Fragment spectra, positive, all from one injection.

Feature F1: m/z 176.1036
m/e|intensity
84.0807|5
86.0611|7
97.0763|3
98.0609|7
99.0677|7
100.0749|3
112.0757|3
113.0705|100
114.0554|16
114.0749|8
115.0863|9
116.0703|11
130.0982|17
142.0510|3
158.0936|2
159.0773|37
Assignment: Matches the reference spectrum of Citrulline. Formula C6H13N3O3, ion [M+H]+, structure NC(=O)NCCCC(N)C(=O)O. (Organic acids and derivatives > Carboxylic acids and derivatives). Retention time: 25 s.
Assigned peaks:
  86.0611 C4H8NO+
  97.0763 C5H9N2+
  113.0705 C5H9N2O+
  114.0554 C5H8NO2+
  115.0863 C5H11N2O+
  116.0703 C5H10NO2+ from *CCCC(N)C(=O)O
  159.0773 C6H11N2O3+

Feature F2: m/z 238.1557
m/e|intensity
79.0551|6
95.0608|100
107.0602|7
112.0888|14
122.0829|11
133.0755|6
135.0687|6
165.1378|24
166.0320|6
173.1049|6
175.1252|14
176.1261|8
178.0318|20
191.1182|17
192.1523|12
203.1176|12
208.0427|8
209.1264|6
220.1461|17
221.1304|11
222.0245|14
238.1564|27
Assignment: The ion is C12H20N3O2+. Confidence 0.94. Retention time: 26 s.
Assigned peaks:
  79.0551 C6H7+
  95.0608 C5H7N2+
  107.0602 C6H7N2+
  133.0755 C8H9N2+
  191.1182 C11H15N2O+
  203.1176 C12H15N2O+
  238.1564 precursor

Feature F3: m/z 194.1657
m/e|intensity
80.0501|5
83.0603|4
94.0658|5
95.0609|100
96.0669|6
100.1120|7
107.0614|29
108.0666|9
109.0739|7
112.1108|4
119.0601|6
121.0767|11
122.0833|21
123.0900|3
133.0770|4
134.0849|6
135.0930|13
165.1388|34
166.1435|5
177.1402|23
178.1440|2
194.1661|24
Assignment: C11H20N3+; most likely C11H19N3 as [M+H]+. No structure assigned. Likely class: Imidazopiperidines. Confidence 0.95. Retention time: 38 s.
Structure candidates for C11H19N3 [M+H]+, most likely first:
  CC(C)CCC1NCCc2[nH]cnc21 19%
  CC(C)C(C)C1NCCc2[nH]cnc21 12%
  4-pentyl-4,5,6,7-tetrahydro-1H-imidazo[4,5-c]pyridine, CCCCCC1NCCc2[nH]cnc21 9%
  4-pentan-2-yl-4,5,6,7-tetrahydro-1H-imidazo[4,5-c]pyridine, CCCC(C)C1NCCc2[nH]cnc21 9%
  something else 51%
Assigned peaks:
  80.0501 C5H6N+
  83.0603 C4H7N2+
  94.0658 C6H8N+
  95.0609 C5H7N2+
  100.1120 C6H14N+
  107.0614 C6H7N2+
  121.0767 C7H9N2+
  122.0833 C7H10N2+•
  165.1388 C10H17N2+
  194.1661 precursor

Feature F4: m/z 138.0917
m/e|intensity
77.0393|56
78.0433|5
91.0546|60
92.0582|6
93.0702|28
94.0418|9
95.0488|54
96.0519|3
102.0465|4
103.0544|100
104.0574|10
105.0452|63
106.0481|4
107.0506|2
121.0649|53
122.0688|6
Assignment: [M+H]+ of Tyramine (C8H11NO); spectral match. NCCc1ccc(O)cc1 Alternative with the same formula: m-Tyramine (NCCc1cccc(O)c1). (Benzenoids / Benzene and substituted derivatives). Retention time: 39 s.
Assigned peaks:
  77.0393 C6H5+
  91.0546 C7H7+
  93.0702 C7H9+
  95.0488 C6H7O+
  103.0544 C8H7+
  121.0649 C8H9O+

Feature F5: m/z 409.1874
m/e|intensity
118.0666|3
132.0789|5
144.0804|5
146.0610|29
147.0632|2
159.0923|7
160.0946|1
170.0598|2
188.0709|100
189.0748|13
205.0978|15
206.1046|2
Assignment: The ion is C22H25N4O4+. Likely class: Indoles and derivatives. Confidence 0.99. Retention time: 107 s.
Structure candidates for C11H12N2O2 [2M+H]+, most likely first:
  Tryptophan, NC(Cc1c[nH]c2ccccc12)C(=O)O 30%
  something else 70%
Assigned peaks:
  144.0804 C10H10N+
  146.0610 C9H8NO+
  159.0923 C10H11N2+
  188.0709 C11H10NO2+
  205.0978 C11H13N2O2+

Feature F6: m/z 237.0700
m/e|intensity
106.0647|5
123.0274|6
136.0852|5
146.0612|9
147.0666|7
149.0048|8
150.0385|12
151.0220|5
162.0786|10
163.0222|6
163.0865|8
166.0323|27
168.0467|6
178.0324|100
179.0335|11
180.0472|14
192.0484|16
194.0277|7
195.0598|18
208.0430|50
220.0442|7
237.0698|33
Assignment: C11H13N2O2S+; most likely C11H12N2O2S as [M+H]+. No structure assigned. Confidence 0.93. Retention time: 124 s.
Assigned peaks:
  106.0647 C7H8N+
  123.0274 C7H7S+
  146.0612 C9H8NO+
  150.0385 C8H8NS+
  151.0220 C8H7OS+
  162.0786 C9H10N2O+•
  163.0222 C9H7OS+
  163.0865 C9H11N2O+
  166.0323 C8H8NOS+
  178.0324 C9H8NOS+
  180.0472 C9H10NOS+
  192.0484 C10H10NOS+
  194.0277 C9H8NO2S+
  195.0598 C9H11N2OS+
  208.0430 C10H10NO2S+
  220.0442 C11H10NO2S+
  237.0698 precursor

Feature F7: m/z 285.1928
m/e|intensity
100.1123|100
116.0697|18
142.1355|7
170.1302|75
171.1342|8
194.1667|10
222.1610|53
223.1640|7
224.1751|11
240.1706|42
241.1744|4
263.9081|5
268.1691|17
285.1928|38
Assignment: C13H25N4O3+; most likely C13H24N4O3 as [M+H]+. No structure assigned. Likely class: Carboxylic acids and derivatives. Confidence 0.78. Retention time: 163 s.
Assigned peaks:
  100.1123 C6H14N+
  222.1610 C12H20N3O+
  240.1706 C12H22N3O2+
  285.1928 precursor

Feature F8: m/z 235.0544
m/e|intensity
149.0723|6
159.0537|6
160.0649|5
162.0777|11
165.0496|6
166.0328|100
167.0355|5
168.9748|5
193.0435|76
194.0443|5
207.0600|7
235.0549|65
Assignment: The ion is C11H11N2O2S+. Confidence 0.96. Retention time: 185 s.
Assigned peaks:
  166.0328 C8H8NOS+
  193.0435 C9H9N2OS+
  207.0600 C10H11N2OS+
  235.0549 precursor

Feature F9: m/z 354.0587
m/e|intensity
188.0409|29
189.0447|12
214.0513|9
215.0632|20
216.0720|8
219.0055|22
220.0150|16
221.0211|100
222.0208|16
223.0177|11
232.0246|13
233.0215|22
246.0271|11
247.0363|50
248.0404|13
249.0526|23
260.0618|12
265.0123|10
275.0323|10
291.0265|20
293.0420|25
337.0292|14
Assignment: Not annotated. Retention time: 193 s.

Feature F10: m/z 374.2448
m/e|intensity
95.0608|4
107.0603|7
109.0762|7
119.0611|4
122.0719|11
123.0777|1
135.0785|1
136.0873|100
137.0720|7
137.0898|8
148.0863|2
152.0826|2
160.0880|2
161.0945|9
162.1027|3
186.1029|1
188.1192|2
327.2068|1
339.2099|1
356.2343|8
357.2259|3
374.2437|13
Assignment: Formula C21H31N3O3 ([M+H]+), rings plus double bonds: 8. No structure assigned. Retention time: 249 s.
Assigned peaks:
  95.0608 C5H7N2+
  107.0603 C6H7N2+
  109.0762 C6H9N2+
  122.0719 C6H8N3+
  136.0873 C7H10N3+
  137.0720 C7H9N2O+
  356.2343 C21H30N3O2+
  374.2437 precursor

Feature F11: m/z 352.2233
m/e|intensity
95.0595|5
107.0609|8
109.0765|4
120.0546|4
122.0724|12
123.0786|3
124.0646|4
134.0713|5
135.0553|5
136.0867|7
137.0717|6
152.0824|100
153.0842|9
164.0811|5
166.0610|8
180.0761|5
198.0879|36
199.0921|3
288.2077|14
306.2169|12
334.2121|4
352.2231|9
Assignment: Ion formula probably C18H30N3O4+. Likely class: Carboxylic acids and derivatives. Confidence 0.54. Retention time: 250 s.
Assigned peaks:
  107.0609 C6H7N2+
  109.0765 C6H9N2+
  122.0724 C6H8N3+
  134.0713 C7H8N3+
  135.0553 C7H7N2O+
  136.0867 C7H10N3+
  137.0717 C7H9N2O+
  152.0824 C7H10N3O+
  166.0610 C7H8N3O2+
  198.0879 C8H12N3O3+
  288.2077 C17H26N3O+
  306.2169 C17H28N3O2+
  352.2231 precursor

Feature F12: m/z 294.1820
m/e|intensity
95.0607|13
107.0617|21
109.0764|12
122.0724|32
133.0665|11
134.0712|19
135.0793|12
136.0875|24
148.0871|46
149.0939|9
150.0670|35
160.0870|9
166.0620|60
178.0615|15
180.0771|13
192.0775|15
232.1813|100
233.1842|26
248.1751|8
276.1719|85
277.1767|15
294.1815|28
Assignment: Ion formula probably C15H24N3O3+. Confidence 0.80. Retention time: 253 s.
Assigned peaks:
  95.0607 C5H7N2+
  109.0764 C6H9N2+
  122.0724 C6H8N3+
  134.0712 C7H8N3+
  135.0793 C7H9N3+•
  136.0875 C7H10N3+
  148.0871 C8H10N3+
  150.0670 C7H8N3O+
  160.0870 C9H10N3+
  166.0620 C7H8N3O2+
  178.0615 C8H8N3O2+
  180.0771 C8H10N3O2+
  192.0775 C9H10N3O2+
  232.1813 C14H22N3+
  276.1719 C15H22N3O2+
  294.1815 precursor

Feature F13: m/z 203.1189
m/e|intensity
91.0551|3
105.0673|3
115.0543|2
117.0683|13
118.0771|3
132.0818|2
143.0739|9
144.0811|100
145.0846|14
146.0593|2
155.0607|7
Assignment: C12H14N2O, seen as [M+H]+. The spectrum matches N-Acetyltryptamine, CC(=O)NCCc1c[nH]c2ccccc12 (MSI level 2). Compound class: Indoles and derivatives. Retention time: 253 s.
Assigned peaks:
  91.0551 C7H7+
  115.0543 C9H7+
  132.0818 C9H10N+ from *Cc1c[nH]c2ccccc12
  144.0811 C10H10N+ from *CCc1c[nH]c2ccccc12
  155.0607 C10H7N2+

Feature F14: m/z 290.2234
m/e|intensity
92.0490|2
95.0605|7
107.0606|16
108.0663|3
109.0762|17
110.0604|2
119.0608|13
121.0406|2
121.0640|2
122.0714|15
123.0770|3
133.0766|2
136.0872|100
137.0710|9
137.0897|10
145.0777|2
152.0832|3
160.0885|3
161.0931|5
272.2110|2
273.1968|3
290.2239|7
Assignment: Ion formula probably C17H28N3O+. Confidence 0.87. Retention time: 257 s.
Assigned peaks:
  95.0605 C5H7N2+
  107.0606 C6H7N2+
  109.0762 C6H9N2+
  119.0608 C7H7N2+
  122.0714 C6H8N3+
  136.0872 C7H10N3+
  137.0710 C7H9N2O+
  290.2239 precursor

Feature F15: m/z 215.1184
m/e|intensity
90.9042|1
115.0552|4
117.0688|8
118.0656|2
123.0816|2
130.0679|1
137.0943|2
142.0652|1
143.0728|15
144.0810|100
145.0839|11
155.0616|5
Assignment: C13H15N2O+; most likely C13H14N2O as [M+H]+. No structure assigned. Likely class: Indoles and derivatives. Confidence 0.98. Retention time: 265 s.
Structure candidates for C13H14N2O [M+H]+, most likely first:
  C3 1 N-Acyl Tryptamine, C=CC(=O)NCCc1c[nH]c2ccccc12 13%
  something else 87%
Assigned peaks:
  115.0552 C9H7+
  143.0728 C10H9N+•
  144.0810 C10H10N+
  155.0616 C10H7N2+

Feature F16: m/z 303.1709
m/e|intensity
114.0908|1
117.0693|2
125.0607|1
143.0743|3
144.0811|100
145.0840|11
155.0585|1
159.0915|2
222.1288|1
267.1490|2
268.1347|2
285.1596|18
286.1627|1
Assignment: C17H23N2O3+; most likely C17H22N2O3 as [M+H]+. No structure assigned. Likely class: Indoles and derivatives. Confidence 0.85. Retention time: 283 s.
Structure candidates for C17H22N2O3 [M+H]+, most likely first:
  O=C(O)CCCCCC(=O)NCCc1c[nH]c2ccccc12 (in silico) 19%
  something else 81%
Assigned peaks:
  144.0811 C10H10N+
  285.1596 C17H21N2O2+

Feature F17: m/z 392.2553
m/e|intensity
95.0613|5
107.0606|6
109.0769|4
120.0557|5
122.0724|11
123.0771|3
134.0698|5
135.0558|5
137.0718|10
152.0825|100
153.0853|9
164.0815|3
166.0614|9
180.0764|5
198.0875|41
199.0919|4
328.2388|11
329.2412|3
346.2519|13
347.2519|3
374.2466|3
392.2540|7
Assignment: C21H34N3O4+; most likely C21H33N3O4 as [M+H]+. No structure assigned. Likely class: Carboxylic acids and derivatives. Confidence 0.88. Retention time: 292 s.
Assigned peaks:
  95.0613 C5H7N2+
  107.0606 C6H7N2+
  109.0769 C6H9N2+
  120.0557 C6H6N3+
  122.0724 C6H8N3+
  135.0558 C7H7N2O+
  137.0718 C7H9N2O+
  152.0825 C7H10N3O+
  166.0614 C7H8N3O2+
  180.0764 C8H10N3O2+
  198.0875 C8H12N3O3+
  328.2388 C20H30N3O+
  392.2540 precursor

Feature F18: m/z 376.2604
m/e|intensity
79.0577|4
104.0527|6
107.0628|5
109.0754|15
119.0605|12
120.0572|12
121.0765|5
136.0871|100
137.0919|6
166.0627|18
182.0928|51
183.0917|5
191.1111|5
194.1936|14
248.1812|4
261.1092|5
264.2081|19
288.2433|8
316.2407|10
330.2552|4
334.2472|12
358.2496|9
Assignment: C21H34N3O3+; most likely C21H33N3O3 as [M+H]+. No structure assigned. Likely class: Carboxylic acids and derivatives. Confidence 0.87. Retention time: 296 s.
Assigned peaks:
  109.0754 C6H9N2+
  119.0605 C7H7N2+
  120.0572 C8H8O+•
  121.0765 C7H9N2+
  136.0871 C7H10N3+
  166.0627 C9H10O3+•
  182.0928 C8H12N3O2+
  183.0917 C12H11N2+
  264.2081 C15H26N3O+
  288.2433 C18H30N3+
  330.2552 C20H32N3O+
  358.2496 C21H32N3O2+

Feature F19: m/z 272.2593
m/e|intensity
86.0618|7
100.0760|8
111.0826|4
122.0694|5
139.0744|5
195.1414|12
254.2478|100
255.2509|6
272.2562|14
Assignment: The ion is C16H34NO2+. Another ion of the same compound would help confirm this. Confidence 0.91. Retention time: 341 s.
Assigned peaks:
  100.0760 C5H10NO+
  254.2478 C16H32NO+
  272.2562 precursor

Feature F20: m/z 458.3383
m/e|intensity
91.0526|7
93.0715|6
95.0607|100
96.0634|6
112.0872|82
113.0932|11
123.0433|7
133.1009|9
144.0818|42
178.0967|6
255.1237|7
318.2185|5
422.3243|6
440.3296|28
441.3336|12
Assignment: The ion is C27H44N3O3+. Confidence 0.98. Retention time: 344 s.
Assigned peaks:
  95.0607 C5H7N2+
  112.0872 C5H10N3+
  133.1009 C10H13+
  144.0818 C10H10N+
  318.2185 C18H28N3O2+
  440.3296 C27H42N3O2+

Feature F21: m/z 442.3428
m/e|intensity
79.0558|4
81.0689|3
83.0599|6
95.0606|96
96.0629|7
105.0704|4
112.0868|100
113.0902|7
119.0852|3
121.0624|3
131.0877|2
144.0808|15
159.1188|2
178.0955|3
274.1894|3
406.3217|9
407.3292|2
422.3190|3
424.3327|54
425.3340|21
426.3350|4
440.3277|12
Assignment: Level 3: related to *NCCc1ncc[nH]1 with * = one 20:4 acyl chain, with +C2H4O (+44.0262 Da). So [M+H]+ of C27H43N3O2. The formula is firmer than the structure. Retention time: 366 s.
Assigned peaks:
  83.0599 C4H7N2+
  95.0606 C5H7N2+
  105.0704 C8H9+
  112.0868 C5H10N3+
  119.0852 C9H11+
  424.3327 C27H42N3O+

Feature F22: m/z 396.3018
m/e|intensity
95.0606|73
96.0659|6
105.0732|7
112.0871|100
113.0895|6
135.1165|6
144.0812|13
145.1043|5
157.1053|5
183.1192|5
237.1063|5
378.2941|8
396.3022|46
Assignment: The ion is C25H38N3O+. Likely class: Fatty Acyls. Confidence 1.00. Retention time: 374 s.
Assigned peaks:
  95.0606 C5H7N2+
  112.0871 C5H10N3+
  135.1165 C10H15+
  144.0812 C10H10N+
  396.3022 precursor

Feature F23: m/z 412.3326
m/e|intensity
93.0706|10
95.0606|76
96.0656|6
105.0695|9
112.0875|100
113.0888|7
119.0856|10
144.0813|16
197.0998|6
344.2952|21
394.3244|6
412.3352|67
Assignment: C26H42N3O+; most likely C26H41N3O as [M+H]+. No structure assigned. Likely class: Fatty Acyls. Confidence 0.88. Retention time: 399 s.
Structure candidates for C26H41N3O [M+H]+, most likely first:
  O=C(CCCCCCCCCCCCCCc1ccccc1)NCCc1cnc[nH]1 (in silico) 12%
  something else 88%
Assigned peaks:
  93.0706 C7H9+
  95.0606 C5H7N2+
  105.0695 C8H9+
  112.0875 C5H10N3+
  119.0856 C9H11+
  144.0813 C10H10N+
  344.2952 C23H38NO+
  394.3244 C26H40N3+
  412.3352 precursor

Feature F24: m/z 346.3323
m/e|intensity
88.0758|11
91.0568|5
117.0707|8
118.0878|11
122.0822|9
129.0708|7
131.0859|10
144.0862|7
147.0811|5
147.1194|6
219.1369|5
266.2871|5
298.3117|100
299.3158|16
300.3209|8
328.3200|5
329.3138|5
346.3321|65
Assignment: The ion is C20H44NO3+. Likely class: Organonitrogen compounds. Confidence 1.00. Retention time: 404 s.
Structure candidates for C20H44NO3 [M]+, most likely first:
  CCCCCCCCCCCCCCCC[N+](O)(CCO)CCO (in silico) 18%
  something else 82%
Assigned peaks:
  88.0758 C4H10NO+
  122.0822 C4H12NO3+
  298.3117 C19H40NO+
  346.3321 precursor

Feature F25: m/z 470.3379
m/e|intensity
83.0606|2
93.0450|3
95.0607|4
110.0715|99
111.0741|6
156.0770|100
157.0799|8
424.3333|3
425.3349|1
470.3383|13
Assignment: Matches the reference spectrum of *NC(Cc1ncc[nH]1)C(=O)O with * = one 22:4 acyl chain: C28H43N3O3, ion [M+H]+. Retention time: 405 s.
Assigned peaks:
  83.0606 C4H7N2+
  93.0450 C5H5N2+
  95.0607 C5H7N2+
  110.0715 C5H8N3+
  156.0770 C6H10N3O2+
  424.3333 C27H42N3O+
  470.3383 precursor

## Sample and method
MS platform: maXis
Material: synthetic N-acyl amide mixture from C22:4 fatty acid
Run type: standard
Method: LC-MS/MS positive mode, maXis Q-ToF
Project: Synthetic mixtures of acyl amides
